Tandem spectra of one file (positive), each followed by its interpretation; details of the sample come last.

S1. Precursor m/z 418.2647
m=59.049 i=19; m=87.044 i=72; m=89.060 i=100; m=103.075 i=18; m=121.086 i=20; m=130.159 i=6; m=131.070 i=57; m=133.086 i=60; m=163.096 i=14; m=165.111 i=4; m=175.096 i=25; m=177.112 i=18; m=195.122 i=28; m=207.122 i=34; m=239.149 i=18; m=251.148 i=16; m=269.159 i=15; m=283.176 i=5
Likely formula C17H36O10 ([M+NH4]+, ion C17H40NO10+). (p = 0.92). tR 196 s.
Assigned peaks: 283.176 = C12H27O7+; 269.159 = C11H25O7+; 239.149 = C10H23O6+; 207.122 = C9H19O5+; 195.122 = C8H19O5+; 177.112 = C8H17O4+; 175.096 = C8H15O4+; 165.111 = C7H17O4+; 163.096 = C7H15O4+; 131.070 = C6H11O3+; 121.086 = C5H13O3+; 103.075 = C5H11O2+; 89.060 = C4H9O2+; 87.044 = C4H7O2+; 59.049 = C3H7O+

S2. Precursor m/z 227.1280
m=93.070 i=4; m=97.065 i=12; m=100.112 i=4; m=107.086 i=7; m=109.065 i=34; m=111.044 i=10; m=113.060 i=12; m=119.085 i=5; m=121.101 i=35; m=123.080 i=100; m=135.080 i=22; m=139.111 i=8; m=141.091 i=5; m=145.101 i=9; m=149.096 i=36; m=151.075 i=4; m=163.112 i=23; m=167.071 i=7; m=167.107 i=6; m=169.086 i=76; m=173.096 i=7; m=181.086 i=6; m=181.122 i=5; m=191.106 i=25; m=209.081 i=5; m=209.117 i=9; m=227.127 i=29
The ion is C12H19O4+. (p = 1.00). tR 196 s.
Assigned peaks: 227.127 = C12H19O4+ (precursor); 209.117 = C12H17O3+ (H2O lost); 191.106 = C12H15O2+ (2 H2O lost); 181.122 = C11H17O2+ (CH2O2 lost); 181.086 = C10H13O3+ (C2H6O lost); 173.096 = C12H13O+ (3 H2O lost); 169.086 = C9H13O3+ (C3H6O lost); 167.107 = C10H15O2+ (C2H4O2 lost); 167.071 = C9H11O3+ (C3H8O lost); 163.112 = C11H15O+ (CH2O2 + H2O lost); 151.075 = C9H11O2+ (C3H8O2 lost); 149.096 = C10H13O+ (C2H6O3 lost); 145.101 = C11H13+ (CH6O4 lost); 141.091 = C8H13O2+ (C4H6O2 lost); 139.111 = C9H15O+ (C3H4O3 lost); 135.080 = C9H11O+ (C3H8O3 lost); 123.080 = C8H11O+; 121.101 = C9H13+; 119.085 = C9H11+; 113.060 = C6H9O2+; 111.044 = C6H7O2+; 109.065 = C7H9O+; 107.086 = C8H11+; 97.065 = C6H9O+; 93.070 = C7H9+

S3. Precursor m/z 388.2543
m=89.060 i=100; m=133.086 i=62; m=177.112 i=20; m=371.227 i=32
Octaethylene glycol, OCCOCCOCCOCCOCCOCCOCCOCCO; C16H34O9, [M+NH4]+. No standard was run. (p = 0.92). tR 189 s.
Structure candidates for C16H34O9 [M+NH4]+, most likely first: Octaethylene glycol, OCCOCCOCCOCCOCCOCCOCCOCCO: 0.92; none of these: 0.08
Assigned peaks: 371.227 = C16H35O9+ (NH3 lost); 177.112 = C8H17O4+ (*CCOCCOCCOCCO); 89.060 = C4H9O2+ (*CCOCCO)

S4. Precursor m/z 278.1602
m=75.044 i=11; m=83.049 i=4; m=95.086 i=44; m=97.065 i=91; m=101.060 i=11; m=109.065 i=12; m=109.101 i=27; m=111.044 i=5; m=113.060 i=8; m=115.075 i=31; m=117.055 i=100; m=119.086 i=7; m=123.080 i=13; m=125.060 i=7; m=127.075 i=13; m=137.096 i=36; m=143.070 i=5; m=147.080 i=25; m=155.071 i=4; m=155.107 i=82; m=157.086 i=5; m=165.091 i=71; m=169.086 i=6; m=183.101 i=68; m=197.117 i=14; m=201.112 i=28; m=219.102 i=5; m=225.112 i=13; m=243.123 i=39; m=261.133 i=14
The ion is C12H24NO6+. (p = 1.00). tR 205 s.
Assigned peaks: 261.133 = C12H21O6+ (NH3 lost); 243.123 = C12H19O5+ (H2O + NH3 lost); 225.112 = C12H17O4+ (2 H2O + NH3 lost); 201.112 = C10H17O4+ (C2H7NO2 lost); 197.117 = C11H17O3+ (CH7NO3 lost); 183.101 = C10H15O3+ (C2H9NO3 lost); 169.086 = C9H13O3+; 165.091 = C10H13O2+; 157.086 = C8H13O3+; 155.107 = C9H15O2+; 147.080 = C10H11O+; 143.070 = C7H11O3+; 137.096 = C9H13O+; 127.075 = C7H11O2+; 125.060 = C7H9O2+; 123.080 = C8H11O+; 119.086 = C9H11+; 117.055 = C5H9O3+; 115.075 = C6H11O2+; 113.060 = C6H9O2+; 111.044 = C6H7O2+; 109.101 = C8H13+; 109.065 = C7H9O+; 101.060 = C5H9O2+; 97.065 = C6H9O+; 95.086 = C7H11+; 83.049 = C5H7O+; 75.044 = C3H7O2+

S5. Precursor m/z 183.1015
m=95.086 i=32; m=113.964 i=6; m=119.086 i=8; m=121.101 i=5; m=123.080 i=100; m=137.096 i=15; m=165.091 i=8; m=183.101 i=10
The ion is C10H15O3+. (p = 1.00). tR 205 s.
Assigned peaks: 183.101 = C10H15O3+ (precursor); 165.091 = C10H13O2+ (H2O lost); 137.096 = C9H13O+ (CH2O2 lost); 123.080 = C8H11O+ (C2H4O2 lost); 121.101 = C9H13+ (CH2O3 lost); 119.086 = C9H11+ (CH2O2 + H2O lost); 95.086 = C7H11+ (C3H4O3 lost)

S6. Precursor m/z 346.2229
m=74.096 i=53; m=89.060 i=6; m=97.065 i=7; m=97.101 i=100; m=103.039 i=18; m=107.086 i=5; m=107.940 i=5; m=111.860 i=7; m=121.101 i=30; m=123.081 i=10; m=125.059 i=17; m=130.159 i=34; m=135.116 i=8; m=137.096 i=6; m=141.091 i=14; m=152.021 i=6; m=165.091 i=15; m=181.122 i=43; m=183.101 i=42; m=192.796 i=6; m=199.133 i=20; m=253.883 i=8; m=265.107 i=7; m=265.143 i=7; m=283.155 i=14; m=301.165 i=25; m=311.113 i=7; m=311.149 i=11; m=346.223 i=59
The ion is C17H32NO6+. (p = 0.90). tR 194 s.
Assigned peaks: 346.223 = C17H32NO6+ (precursor); 301.165 = C15H25O6+ (C2H7N lost); 283.155 = C15H23O5+ (C2H9NO lost); 265.143 = C15H21O4+ (C2H11NO2 lost); 199.133 = C11H19O3+; 183.101 = C10H15O3+; 181.122 = C11H17O2+; 165.091 = C10H13O2+; 141.091 = C8H13O2+; 137.096 = C9H13O+; 135.116 = C10H15+; 130.159 = C8H20N+; 125.059 = C7H9O2+; 123.081 = C8H11O+; 121.101 = C9H13+; 107.086 = C8H11+; 103.039 = C4H7O3+; 97.101 = C7H13+; 97.065 = C6H9O+; 89.060 = C4H9O2+; 74.096 = C4H12N+

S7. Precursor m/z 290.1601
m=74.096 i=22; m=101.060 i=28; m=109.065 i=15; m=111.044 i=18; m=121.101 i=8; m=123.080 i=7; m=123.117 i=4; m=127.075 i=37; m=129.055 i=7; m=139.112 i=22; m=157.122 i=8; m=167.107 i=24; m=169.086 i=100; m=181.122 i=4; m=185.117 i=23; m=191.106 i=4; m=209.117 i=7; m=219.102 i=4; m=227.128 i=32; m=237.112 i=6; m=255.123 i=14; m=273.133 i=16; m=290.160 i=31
The ion is C13H24NO6+. (p = 0.99). tR 203 s.
Assigned peaks: 290.160 = C13H24NO6+ (precursor); 273.133 = C13H21O6+ (NH3 lost); 255.123 = C13H19O5+ (H2O + NH3 lost); 237.112 = C13H17O4+ (2 H2O + NH3 lost); 227.128 = C12H19O4+ (CH5NO2 lost); 219.102 = C13H15O3+ (H9NO3 lost); 209.117 = C12H17O3+ (CH7NO3 lost); 191.106 = C12H15O2+ (CH9NO4 lost); 185.117 = C10H17O3+; 181.122 = C11H17O2+; 169.086 = C9H13O3+; 167.107 = C10H15O2+; 157.122 = C9H17O2+; 139.112 = C9H15O+; 129.055 = C6H9O3+; 127.075 = C7H11O2+; 123.117 = C9H15+; 123.080 = C8H11O+; 121.101 = C9H13+; 111.044 = C6H7O2+; 109.065 = C7H9O+; 101.060 = C5H9O2+

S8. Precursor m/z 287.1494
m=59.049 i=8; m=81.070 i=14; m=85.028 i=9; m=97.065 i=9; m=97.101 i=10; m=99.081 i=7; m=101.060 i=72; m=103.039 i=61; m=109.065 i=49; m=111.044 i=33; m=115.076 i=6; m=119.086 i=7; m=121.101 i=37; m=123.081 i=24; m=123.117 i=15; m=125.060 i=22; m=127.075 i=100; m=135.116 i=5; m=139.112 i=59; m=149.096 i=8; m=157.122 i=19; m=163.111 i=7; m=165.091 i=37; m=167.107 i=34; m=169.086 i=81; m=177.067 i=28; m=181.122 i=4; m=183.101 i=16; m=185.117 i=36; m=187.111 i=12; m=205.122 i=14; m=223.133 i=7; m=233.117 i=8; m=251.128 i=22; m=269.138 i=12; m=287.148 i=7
The ion is C14H23O6+. (p = 0.93). tR 200 s.
Assigned peaks: 287.148 = C14H23O6+ (precursor); 269.138 = C14H21O5+ (H2O lost); 251.128 = C14H19O4+ (2 H2O lost); 233.117 = C14H17O3+ (3 H2O lost); 223.133 = C13H19O3+ (CH2O2 + H2O lost); 205.122 = C13H17O2+ (CH6O4 lost); 187.111 = C13H15O+; 185.117 = C10H17O3+; 183.101 = C10H15O3+; 181.122 = C11H17O2+; 169.086 = C9H13O3+; 167.107 = C10H15O2+; 165.091 = C10H13O2+; 163.111 = C11H15O+; 157.122 = C9H17O2+; 149.096 = C10H13O+; 139.112 = C9H15O+; 135.116 = C10H15+; 127.075 = C7H11O2+; 125.060 = C7H9O2+; 123.117 = C9H15+; 123.081 = C8H11O+; 121.101 = C9H13+; 119.086 = C9H11+; 115.076 = C6H11O2+; 111.044 = C6H7O2+; 109.065 = C7H9O+; 103.039 = C4H7O3+; 101.060 = C5H9O2+; 99.081 = C6H11O+; 97.101 = C7H13+; 97.065 = C6H9O+; 85.028 = C4H5O2+; 81.070 = C6H9+; 59.049 = C3H7O+

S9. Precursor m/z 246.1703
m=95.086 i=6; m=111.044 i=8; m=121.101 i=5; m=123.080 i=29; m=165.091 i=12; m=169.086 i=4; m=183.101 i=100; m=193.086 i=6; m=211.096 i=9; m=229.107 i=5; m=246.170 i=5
Likely formula C12H20O4 ([M+NH4]+, ion C12H24NO4+). (p = 0.95). tR 205 s.
Assigned peaks: 246.170 = C12H24NO4+ (precursor); 183.101 = C10H15O3+ (C2H9NO lost); 169.086 = C9H13O3+ (C3H11NO lost); 165.091 = C10H13O2+ (C2H11NO2 lost); 123.080 = C8H11O+; 121.101 = C9H13+; 111.044 = C6H7O2+; 95.086 = C7H11+

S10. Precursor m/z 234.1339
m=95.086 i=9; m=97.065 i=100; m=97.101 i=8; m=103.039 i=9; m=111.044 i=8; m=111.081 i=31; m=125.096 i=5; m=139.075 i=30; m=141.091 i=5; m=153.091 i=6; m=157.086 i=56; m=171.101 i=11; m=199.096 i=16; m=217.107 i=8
The ion is C10H20NO5+. (p = 1.00). tR 202 s.
Assigned peaks: 217.107 = C10H17O5+ (NH3 lost); 199.096 = C10H15O4+ (H2O + NH3 lost); 171.101 = C9H15O3+ (CH5NO2 lost); 157.086 = C8H13O3+ (C2H7NO2 lost); 153.091 = C9H13O2+ (CH7NO3 lost); 141.091 = C8H13O2+ (C2H7NO3 lost); 139.075 = C8H11O2+ (C2H9NO3 lost); 125.096 = C8H13O+; 111.081 = C7H11O+; 111.044 = C6H7O2+; 103.039 = C4H7O3+; 97.101 = C7H13+; 97.065 = C6H9O+; 95.086 = C7H11+

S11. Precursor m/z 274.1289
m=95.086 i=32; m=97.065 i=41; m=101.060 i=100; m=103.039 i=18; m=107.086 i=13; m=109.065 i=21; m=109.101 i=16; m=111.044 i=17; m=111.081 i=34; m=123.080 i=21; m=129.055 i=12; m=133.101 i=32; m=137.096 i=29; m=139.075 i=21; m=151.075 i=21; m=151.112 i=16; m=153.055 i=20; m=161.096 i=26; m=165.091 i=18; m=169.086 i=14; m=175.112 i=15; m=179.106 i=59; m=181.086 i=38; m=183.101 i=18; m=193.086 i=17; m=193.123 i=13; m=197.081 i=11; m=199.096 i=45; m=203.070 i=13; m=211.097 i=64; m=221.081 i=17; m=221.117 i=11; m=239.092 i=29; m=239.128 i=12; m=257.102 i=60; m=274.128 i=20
Likely formula C12H16O6 ([M+NH4]+, ion C12H20NO6+). (p = 0.96). tR 200 s.
Assigned peaks: 274.128 = C12H20NO6+ (precursor); 257.102 = C12H17O6+ (NH3 lost); 239.092 = C12H15O5+ (H2O + NH3 lost); 221.081 = C12H13O4+ (2 H2O + NH3 lost); 211.097 = C11H15O4+ (CH5NO2 lost); 203.070 = C12H11O3+ (H9NO3 lost); 199.096 = C10H15O4+ (C2H5NO2 lost); 197.081 = C10H13O4+ (C2H7NO2 lost); 193.086 = C11H13O3+ (CH7NO3 lost); 183.101 = C10H15O3+ (C2H5NO3 lost); 181.086 = C10H13O3+ (C2H7NO3 lost); 179.106 = C11H15O2+ (CH5NO4 lost); 169.086 = C9H13O3+; 165.091 = C10H13O2+; 161.096 = C11H13O+; 153.055 = C8H9O3+; 151.112 = C10H15O+; 151.075 = C9H11O2+; 139.075 = C8H11O2+; 137.096 = C9H13O+; 129.055 = C6H9O3+; 123.080 = C8H11O+; 111.081 = C7H11O+; 111.044 = C6H7O2+; 109.101 = C8H13+; 109.065 = C7H9O+; 107.086 = C8H11+; 103.039 = C4H7O3+; 101.060 = C5H9O2+; 97.065 = C6H9O+; 95.086 = C7H11+

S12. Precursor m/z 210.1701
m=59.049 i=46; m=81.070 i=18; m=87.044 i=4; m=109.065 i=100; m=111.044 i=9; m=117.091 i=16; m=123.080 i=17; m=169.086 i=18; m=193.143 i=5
Likely formula C9H20O4 ([M+NH4]+, ion C9H24NO4+). (p = 0.91). tR 195 s.
Assigned peaks: 193.143 = C9H21O4+ (NH3 lost); 117.091 = C6H13O2+ (C3H11NO2 lost); 109.065 = C7H9O+; 87.044 = C4H7O2+; 81.070 = C6H9+; 59.049 = C3H7O+

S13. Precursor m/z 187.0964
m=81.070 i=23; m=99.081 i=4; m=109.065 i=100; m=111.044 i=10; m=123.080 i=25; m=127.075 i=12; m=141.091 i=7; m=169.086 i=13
The ion is C9H15O4+. (p = 1.00). tR 196 s.
Assigned peaks: 169.086 = C9H13O3+ (H2O lost); 141.091 = C8H13O2+ (CH2O2 lost); 127.075 = C7H11O2+ (C2H4O2 lost); 123.080 = C8H11O+ (CH2O2 + H2O lost); 111.044 = C6H7O2+ (C3H8O2 lost); 109.065 = C7H9O+ (C2H6O3 lost); 99.081 = C6H11O+ (C3H4O3 lost); 81.070 = C6H9+

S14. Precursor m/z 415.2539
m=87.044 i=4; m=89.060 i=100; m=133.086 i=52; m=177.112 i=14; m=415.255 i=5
Nonaethylene glycol, OCCOCCOCCOCCOCCOCCOCCOCCOCCO; C18H38O10, [M+H]+. No standard was run. (p = 0.92). tR 198 s.
Structure candidates for C18H38O10 [M+H]+, most likely first: Nonaethylene glycol, OCCOCCOCCOCCOCCOCCOCCOCCOCCO: 0.92; none of these: 0.08
Assigned peaks: 415.255 = C18H39O10+ (precursor); 177.112 = C8H17O4+ (*CCOCCOCCOCCO); 89.060 = C4H9O2+ (*CCOCCO); 87.044 = C4H7O2+

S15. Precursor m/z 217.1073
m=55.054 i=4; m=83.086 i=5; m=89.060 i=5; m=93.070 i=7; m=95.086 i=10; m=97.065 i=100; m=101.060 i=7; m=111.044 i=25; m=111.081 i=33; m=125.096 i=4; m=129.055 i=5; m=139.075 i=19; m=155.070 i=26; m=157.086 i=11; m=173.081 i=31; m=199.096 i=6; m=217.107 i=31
The ion is C10H17O5+. (p = 1.00). tR 204 s.
Assigned peaks: 217.107 = C10H17O5+ (precursor); 199.096 = C10H15O4+ (H2O lost); 173.081 = C8H13O4+ (C2H4O lost); 157.086 = C8H13O3+ (C2H4O2 lost); 155.070 = C8H11O3+ (C2H6O2 lost); 139.075 = C8H11O2+ (C2H6O3 lost); 129.055 = C6H9O3+ (C4H8O2 lost); 125.096 = C8H13O+ (C2H4O4 lost); 111.081 = C7H11O+; 111.044 = C6H7O2+; 101.060 = C5H9O2+; 97.065 = C6H9O+; 95.086 = C7H11+; 93.070 = C7H9+; 89.060 = C4H9O2+; 83.086 = C6H11+; 55.054 = C4H7+

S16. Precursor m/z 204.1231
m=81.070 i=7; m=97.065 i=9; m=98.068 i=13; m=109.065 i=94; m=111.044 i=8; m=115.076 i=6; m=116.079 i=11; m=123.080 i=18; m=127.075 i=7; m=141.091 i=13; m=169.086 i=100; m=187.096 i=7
Likely formula C9H14O4 ([M+NH4]+, ion C9H18NO4+). Class: Lactones. (p = 0.96). tR 201 s.
Structure candidates for C9H14O4 [M+NH4]+, most likely first: 3-(2,2-dimethyl-5-oxooxolan-3-yl)propanoic acid, CC1(C)OC(=O)CC1CCC(=O)O: 0.06; 3-hydroxy-5,5-dimethyl-3-(2-oxopropyl)oxolan-2-one, CC(=O)CC1(O)CC(C)(C)OC1=O: 0.04; none of these: 0.90
Assigned peaks: 187.096 = C9H15O4+ (NH3 lost); 169.086 = C9H13O3+ (H2O + NH3 lost); 141.091 = C8H13O2+ (CH5NO2 lost); 127.075 = C7H11O2+ (C2H7NO2 lost); 123.080 = C8H11O+ (CH7NO3 lost); 115.076 = C6H11O2+ (C3H7NO2 lost); 111.044 = C6H7O2+ (C3H11NO2 lost); 109.065 = C7H9O+ (C2H9NO3 lost); 97.065 = C6H9O+; 81.070 = C6H9+

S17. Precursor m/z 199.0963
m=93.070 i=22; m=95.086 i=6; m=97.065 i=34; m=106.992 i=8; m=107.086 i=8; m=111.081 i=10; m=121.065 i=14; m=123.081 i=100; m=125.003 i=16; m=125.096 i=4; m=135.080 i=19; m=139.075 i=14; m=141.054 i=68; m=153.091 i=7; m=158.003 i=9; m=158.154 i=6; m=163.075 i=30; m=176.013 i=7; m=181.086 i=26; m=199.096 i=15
Likely formula C10H14O4 ([M+H]+, ion C10H15O4+). (p = 0.77). tR 191 s.
Assigned peaks: 199.096 = C10H15O4+ (precursor); 181.086 = C10H13O3+ (H2O lost); 163.075 = C10H11O2+ (2 H2O lost); 153.091 = C9H13O2+ (CH2O2 lost); 141.054 = C7H9O3+ (C3H6O lost); 139.075 = C8H11O2+ (C2H4O2 lost); 135.080 = C9H11O+ (CH2O2 + H2O lost); 125.096 = C8H13O+ (C2H2O3 lost); 123.081 = C8H11O+ (C2H4O3 lost); 121.065 = C8H9O+ (C2H6O3 lost); 111.081 = C7H11O+ (C3H4O3 lost); 107.086 = C8H11+ (C2H4O4 lost); 97.065 = C6H9O+; 95.086 = C7H11+; 93.070 = C7H9+

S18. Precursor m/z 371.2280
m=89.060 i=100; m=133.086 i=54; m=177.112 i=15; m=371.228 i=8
Octaethylene glycol, OCCOCCOCCOCCOCCOCCOCCOCCO; C16H34O9, [M+H]+. No standard was run. (p = 0.92). tR 190 s.
Structure candidates for C16H34O9 [M+H]+, most likely first: Octaethylene glycol, OCCOCCOCCOCCOCCOCCOCCOCCO: 0.92; none of these: 0.08
Assigned peaks: 371.228 = C16H35O9+ (precursor); 177.112 = C8H17O4+ (*CCOCCOCCOCCO); 89.060 = C4H9O2+ (*CCOCCO)

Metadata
Organism listed for the study: Cyanobacteria
MS platform: Q Exactive
Preparation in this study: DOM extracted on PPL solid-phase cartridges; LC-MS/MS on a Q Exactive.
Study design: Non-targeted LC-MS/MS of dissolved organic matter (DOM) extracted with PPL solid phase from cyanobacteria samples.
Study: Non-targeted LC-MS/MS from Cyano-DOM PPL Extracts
